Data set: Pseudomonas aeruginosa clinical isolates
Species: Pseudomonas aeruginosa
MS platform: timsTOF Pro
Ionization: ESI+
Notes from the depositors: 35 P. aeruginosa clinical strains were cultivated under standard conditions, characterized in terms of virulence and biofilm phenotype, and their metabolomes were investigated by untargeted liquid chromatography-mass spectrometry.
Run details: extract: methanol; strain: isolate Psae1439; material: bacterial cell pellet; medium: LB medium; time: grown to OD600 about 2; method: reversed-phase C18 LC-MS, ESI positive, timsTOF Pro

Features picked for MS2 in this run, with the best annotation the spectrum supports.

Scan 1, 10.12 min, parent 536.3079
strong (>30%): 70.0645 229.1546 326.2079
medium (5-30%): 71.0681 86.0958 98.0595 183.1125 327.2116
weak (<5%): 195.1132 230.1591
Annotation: Ion C26H42N5O7+, likely [M+H]+ of C26H41N5O7; structure open. Likely class: Polypeptides. (p = 0.98).
Assigned peaks: m/z 70.0645 C4H8N+; m/z 86.0958 C5H12N+; m/z 98.0595 C5H8NO+; m/z 183.1125 C9H15N2O2+; m/z 195.1132 C10H15N2O2+; m/z 229.1546 C11H21N2O3+; m/z 326.2079 C16H28N3O4+
Possible structures for C26H41N5O7 [M+H]+ (probability): CC(C)CC(NC(=O)C1CCCN1C(=O)C1CCCN1C(=O)C(NC(=O)C1CCC(=O)N1)C(C)C)C(=O)O (in silico) 0.08; CCC(C)C(NC(=O)C1CCCN1C(=O)C1CCCN1C(=O)C(NC(=O)C1CCC(=O)N1)C(C)C)C(=O)O (in silico) 0.05; not listed 0.87

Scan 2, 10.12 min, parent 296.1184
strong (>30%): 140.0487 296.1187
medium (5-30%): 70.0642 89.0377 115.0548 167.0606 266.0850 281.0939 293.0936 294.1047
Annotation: The ion is C20H14N3+. (p = 0.93).
Assigned peaks: m/z 115.0548 C9H7+; m/z 140.0487 C10H6N+; m/z 167.0606 C11H7N2+; m/z 266.0850 C19H10N2+•; m/z 281.0939 C19H11N3+•; m/z 296.1187 precursor

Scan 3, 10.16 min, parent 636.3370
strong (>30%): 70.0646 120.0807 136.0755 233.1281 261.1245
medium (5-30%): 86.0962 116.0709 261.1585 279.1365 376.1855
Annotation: Ion C34H46N5O7+, likely [M+H]+ of C34H45N5O7; structure open. (p = 0.95).
Assigned peaks: m/z 70.0646 C4H8N+; m/z 86.0962 C5H12N+; m/z 116.0709 C5H10NO2+; m/z 120.0807 C8H10N+; m/z 136.0755 C8H10NO+; m/z 233.1281 C13H17N2O2+; m/z 261.1245 C14H17N2O3+; m/z 279.1365 C17H17N3O+•; m/z 376.1855 C19H26N3O5+
Possible structures for C34H45N5O7 [M+H]+ (probability): CCC(C)C(NC(=O)C(N)Cc1ccccc1)C(=O)N1CCCC1C(=O)NC(Cc1ccc(O)cc1)C(=O)N1CCCC1C(=O)O (in silico) 0.07; CC(C)CC(NC(=O)C(N)Cc1ccccc1)C(=O)N1CCCC1C(=O)NC(Cc1ccc(O)cc1)C(=O)N1CCCC1C(=O)O (in silico) 0.03; not listed 0.90

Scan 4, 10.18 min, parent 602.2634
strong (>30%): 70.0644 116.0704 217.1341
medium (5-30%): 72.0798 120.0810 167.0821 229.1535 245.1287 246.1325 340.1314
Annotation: Ion C29H40N5O7S+, likely [M+H]+ of C29H39N5O7S; structure open. Likely class: Polypeptides. (p = 0.94).
Assigned peaks: m/z 70.0644 C4H8N+; m/z 72.0798 C4H10N+; m/z 116.0704 C5H10NO2+; m/z 120.0810 C8H10N+; m/z 167.0821 C8H11N2O2+; m/z 217.1341 C13H17N2O+; m/z 245.1287 C14H17N2O2+; m/z 340.1314 C15H22N3O4S+
Possible structures for C29H39N5O7S [M+H]+ (probability): CSCCC(NC(=O)C1CCC(=O)N1)C(=O)N1CCCC1C(=O)NC(Cc1ccccc1)C(=O)N1CCCC1C(=O)O (in silico) 0.21; not listed 0.79

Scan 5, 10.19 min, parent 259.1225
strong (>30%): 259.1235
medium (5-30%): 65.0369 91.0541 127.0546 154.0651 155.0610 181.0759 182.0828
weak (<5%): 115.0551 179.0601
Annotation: Ion C18H15N2+, likely [M+H]+ of C18H14N2; structure open. (p = 0.95).
Assigned peaks: m/z 91.0541 C7H7+; m/z 115.0551 C9H7+; m/z 127.0546 C10H7+; m/z 154.0651 C11H8N+; m/z 155.0610 C10H7N2+; m/z 179.0601 C12H7N2+ (loss of C6H8); m/z 181.0759 C12H9N2+ (loss of C6H6); m/z 259.1235 precursor
Possible structures for C18H14N2 [M+H]+ (probability): 1-benzyl-9H-pyrido[3,4-b]indole, c1ccc(Cc2nccc3c2[nH]c2ccccc23)cc1 0.25; Marinoquinoline C, c1ccc(Cc2nc3ccccc3c3cc[nH]c23)cc1 0.08; not listed 0.67
